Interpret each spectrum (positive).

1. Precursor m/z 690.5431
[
313.2715 ... 100% = C19H37O3+
299.2546 ... 23%
422.1469 ... 18%
314.7255 ... 17%
190.2424 ... 17%
113.8544 ... 14%
]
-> Ion formula C38H77NO7P+; adduct and structure open. Likely class: Glycerophospholipids. Confidence 0.96.

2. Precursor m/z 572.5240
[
313.2726 ... 100% = C19H37O3+
537.4854 ... 87% = C34H65O4+ (H2O + NH3 lost)
299.2566 ... 70% = C18H35O3+
327.2891 ... 34% = C20H39O3+
285.2401 ... 26% = C17H33O3+
109.1004 ... 23% = C8H13+
228.7687 ... 20%
256.1566 ... 20%
]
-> DG 31:0, C34H66O5, [M+NH4]+; diacylglycerol by its class-specific fragments. Sum composition; the individual chains are not resolved.

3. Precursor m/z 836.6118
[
184.0723 ... 100%
653.5466 ... 34%
836.6052 ... 23% = C46H88NNaO8P+ (precursor)
288.1432 ... 18%
221.7731 ... 17%
86.0962 ... 16% = C5H12N+
409.0854 ... 15%
393.2258 ... 15%
159.1046 ... 15% = C11H13N+•
79.9048 ... 14%
]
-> Ion formula C46H88NNaO8P+; adduct and structure open. Likely class: Glycerophospholipids. Another ion of the same compound would help confirm this. Confidence 0.94.

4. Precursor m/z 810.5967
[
184.0727 ... 100%
146.9812 ... 35% = C2H5NaO4P+
810.5938 ... 34% = C44H86NNaO8P+ (precursor)
627.5261 ... 30%
751.5161 ... 24%
86.0960 ... 11% = C5H12N+
627.4285 ... 8%
620.8364 ... 8%
253.9698 ... 7%
109.9132 ... 7%
209.1386 ... 6% = C9H21O5+
]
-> Ion formula C44H86NNaO8P+; adduct and structure open. Likely class: Glycerophospholipids. Confidence 0.95.

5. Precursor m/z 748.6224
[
184.0728 ... 100% = C5H15NO4P+
607.5551 ... 65%
606.5523 ... 8%
748.6193 ... 7% = C42H87NO7P+ (precursor)
605.5489 ... 5% = C39H73O4+
]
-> Level 3: PC O-34:0 | C42H86NO7P | [M+H]+.

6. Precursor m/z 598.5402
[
563.5022 ... 100% = C36H67O4+ (H2O + NH3 lost)
339.2869 ... 46% = C21H39O3+
299.2566 ... 43% = C18H35O3+
311.2595 ... 21% = C22H33N+•
225.0793 ... 15%
306.1637 ... 15%
245.7843 ... 15%
321.3614 ... 15%
56.0662 ... 14%
]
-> Ion formula C36H72NO5+; adduct and structure open. Likely class: Glycerolipids. Confidence 1.00.

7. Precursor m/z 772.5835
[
631.5637 ... 100% = C41H75O4+
184.0728 ... 48% = C5H15NO4P+
293.2828 ... 4%
265.2520 ... 3%
95.0852 ... 3%
81.0694 ... 2%
339.2911 ... 2%
97.1011 ... 2%
]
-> Ion formula C43H83NO8P+; adduct and structure open. Likely class: Glycerophospholipids. Confidence 1.00.

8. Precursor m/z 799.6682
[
184.0727 ... 100% = C5H15NO4P+
185.0766 ... 3%
]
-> Lipid: SM 41:2;O2 (C46H91N2O6P, [M+H]+).

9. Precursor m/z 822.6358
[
184.0728 ... 100% = C5H15NO4P+
681.5791 ... 41%
395.3489 ... 15% = C25H47O3+
434.7359 ... 11%
380.1702 ... 9%
619.2300 ... 9%
520.2438 ... 8%
116.8862 ... 8%
81.9526 ... 6%
]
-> Lipid: PC O-40:5 (C48H88NO7P, [M+H]+).

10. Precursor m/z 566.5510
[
264.2673 ... 100% = C18H34N+
548.5401 ... 17% = C36H70NO2+ (H2O lost)
282.2780 ... 17% = C18H36NO+
530.5277 ... 8% = C36H68NO+ (2 H2O lost)
407.4982 ... 7%
]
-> ceramide; Cer 18:1;O2/18:0; C36H71NO3; [M+H]+.

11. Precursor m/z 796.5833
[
184.0728 ... 100% = C5H15NO4P+
655.5622 ... 34% = C43H75O4+
369.3357 ... 15% = C23H45O3+
620.7889 ... 3%
86.0961 ... 3%
203.1766 ... 3%
95.0855 ... 3%
408.0157 ... 2%
184.1250 ... 2%
474.6570 ... 2%
182.9061 ... 2%
]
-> Level 4: C45H83NO8P+.

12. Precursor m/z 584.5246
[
313.2737 ... 100% = C19H37O3+
549.4855 ... 36% = C35H65O4+ (H2O + NH3 lost)
311.2557 ... 32% = C19H35O3+
525.5735 ... 17%
94.9084 ... 15%
215.2486 ... 15%
52.9289 ... 12%
]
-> DG 16:0_16:1, C35H66O5, [M+NH4]+; diacylglycerol by its class-specific fragments.

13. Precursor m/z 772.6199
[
184.0727 ... 100% = C5H15NO4P+
631.5637 ... 40% = C41H75O4+
772.6185 ... 8% = C44H87NO7P+ (precursor)
]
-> C44H87NO7P+; most likely C44H86NO7P as [M+H]+. No structure assigned. Confidence 0.96.

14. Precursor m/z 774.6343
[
184.0727 ... 100% = C5H15NO4P+
185.0767 ... 7%
633.5756 ... 5%
774.6265 ... 5% = C44H89NO7P+ (precursor)
]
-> Level 3: PC O-36:1 | C44H88NO7P | [M+H]+.

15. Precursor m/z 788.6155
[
184.0728 ... 100% = C5H15NO4P+
788.6118 ... 5% = C44H87NO8P+ (precursor)
]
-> C44H87NO8P+; most likely C44H86NO8P as [M+H]+. No structure assigned. Likely class: Glycerophospholipids. Confidence 0.95.

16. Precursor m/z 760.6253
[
184.0727 ... 100% = C5H15NO4P+
313.2725 ... 60% = C19H37O3+
563.5381 ... 37% = C37H71O3+
339.2883 ... 11% = C21H39O3+
97.1009 ... 6% = C7H13+
83.0852 ... 3%
71.0856 ... 2%
69.0698 ... 2%
57.0700 ... 2%
239.2367 ... 2%
]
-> Lipid: PC O-35:1 (C43H86NO7P, [M+H]+).

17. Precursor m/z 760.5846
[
184.0727 ... 100% = C5H15NO4P+
313.2724 ... 56% = C19H37O3+
563.5381 ... 36% = C37H71O3+
339.2880 ... 10% = C21H39O3+
97.1008 ... 5% = C7H13+
83.0853 ... 3%
85.1009 ... 3%
71.0854 ... 3%
81.0696 ... 2%
]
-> phosphatidylcholine; PC 34:1; C42H82NO8P; [M+H]+. Sum composition; the individual chains are not resolved.

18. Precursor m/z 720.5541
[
184.0726 ... 100% = C5H15NO4P+
605.5475 ... 29%
579.5435 ... 6%
342.2542 ... 4%
512.6743 ... 4%
239.7424 ... 4%
477.7548 ... 4%
267.8992 ... 3%
70.9198 ... 3%
56.0671 ... 3%
]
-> Fragments are those of a phosphatidylcholine. Mass fits PC 31:0, C39H78NO8P, as [M+H]+.

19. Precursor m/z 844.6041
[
605.5451 ... 100% = C37H74NaO4+
659.5920 ... 65%
184.0731 ... 29%
438.3440 ... 15%
645.0292 ... 13%
233.7513 ... 11%
461.3236 ... 11%
]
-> Ion formula C44H88NNaO10P+; adduct and structure open. Another ion of the same compound would help confirm this. Confidence 0.92.

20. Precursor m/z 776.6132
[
184.0728 ... 100% = C5H15NO4P+
185.0762 ... 11%
776.6230 ... 7% = C43H87NO8P+ (precursor)
186.0771 ... 7%
]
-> Fragments are those of a phosphatidylcholine. Mass fits PC 35:0, C43H86NO8P, as [M+H]+.

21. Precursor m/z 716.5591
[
339.2876 ... 100% = C21H39O3+
325.2733 ... 46% = C20H37O3+
392.2885 ... 45%
664.6702 ... 33%
]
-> Ion formula C40H79NO7P+; adduct and structure open. Likely class: Glycerophospholipids. Confidence 0.99.

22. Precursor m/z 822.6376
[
184.0730 ... 100% = C5H15NO4P+
743.6259 ... 8%
88.1065 ... 7%
247.0104 ... 6%
309.6752 ... 6%
104.9685 ... 6%
57.9307 ... 6%
]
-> Level 3: PC O-40:5 | C48H88NO7P | [M+H]+.

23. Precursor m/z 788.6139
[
184.0728 ... 100% = C5H15NO4P+
788.6120 ... 6% = C44H87NO8P+ (precursor)
]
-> PC 36:1, C44H86NO8P, [M+H]+; phosphatidylcholine by its class-specific fragments.

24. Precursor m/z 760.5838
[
184.0728 ... 100% = C5H15NO4P+
619.5635 ... 46% = C40H75O4+
]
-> Ion formula C42H83NO8P+; adduct and structure open. Likely class: Glycerophospholipids. Confidence 0.99.

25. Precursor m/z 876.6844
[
184.0727 ... 100% = C5H15NO4P+
424.9981 ... 11%
69.0964 ... 9%
233.9476 ... 8%
67.0046 ... 7%
]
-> Lipid: PC O-44:6 (C52H94NO7P, [M+H]+).

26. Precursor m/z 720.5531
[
184.0727 ... 100% = C5H15NO4P+
605.5463 ... 53%
658.1749 ... 8%
415.8979 ... 8%
255.8441 ... 7%
541.2314 ... 6%
229.2217 ... 6%
395.3586 ... 6%
126.1000 ... 6%
102.1375 ... 5%
68.9232 ... 5%
]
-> PC 31:0, C39H78NO8P, [M+H]+; phosphatidylcholine by its class-specific fragments.

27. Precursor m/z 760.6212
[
184.0728 ... 100% = C5H15NO4P+
619.5633 ... 26% = C40H75O4+
760.6129 ... 6% = C43H87NO7P+ (precursor)
]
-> ether phosphatidylcholine; PC O-35:1; C43H86NO7P; [M+H]+.

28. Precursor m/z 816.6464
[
184.0727 ... 100% = C5H15NO4P+
816.6432 ... 7% = C46H91NO8P+ (precursor)
229.1251 ... 4%
559.5980 ... 4%
240.9117 ... 4%
147.9757 ... 4%
]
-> Lipid: PC 38:1 (C46H90NO8P, [M+H]+).

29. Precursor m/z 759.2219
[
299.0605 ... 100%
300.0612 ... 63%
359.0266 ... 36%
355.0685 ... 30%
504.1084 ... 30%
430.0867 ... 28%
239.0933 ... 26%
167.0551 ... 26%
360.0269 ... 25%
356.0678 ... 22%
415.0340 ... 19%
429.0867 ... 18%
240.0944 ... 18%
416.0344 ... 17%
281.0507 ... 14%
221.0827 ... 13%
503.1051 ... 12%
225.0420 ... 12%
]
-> Unknown.

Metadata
Source: Homo sapiens
Acquired on: Thermo Q Exactive Orbitrap
Strain: CWR22res
Genotype: THEM6 overexpression
Material: prostate cancer cells
Extract: butanol-methanol 1:1
Sample: condition: CWR22res_T6_OE; chromatography: Reversed phase; Acquity CSH C18 (100 x 2.1mm, 1.7um)
Dataset: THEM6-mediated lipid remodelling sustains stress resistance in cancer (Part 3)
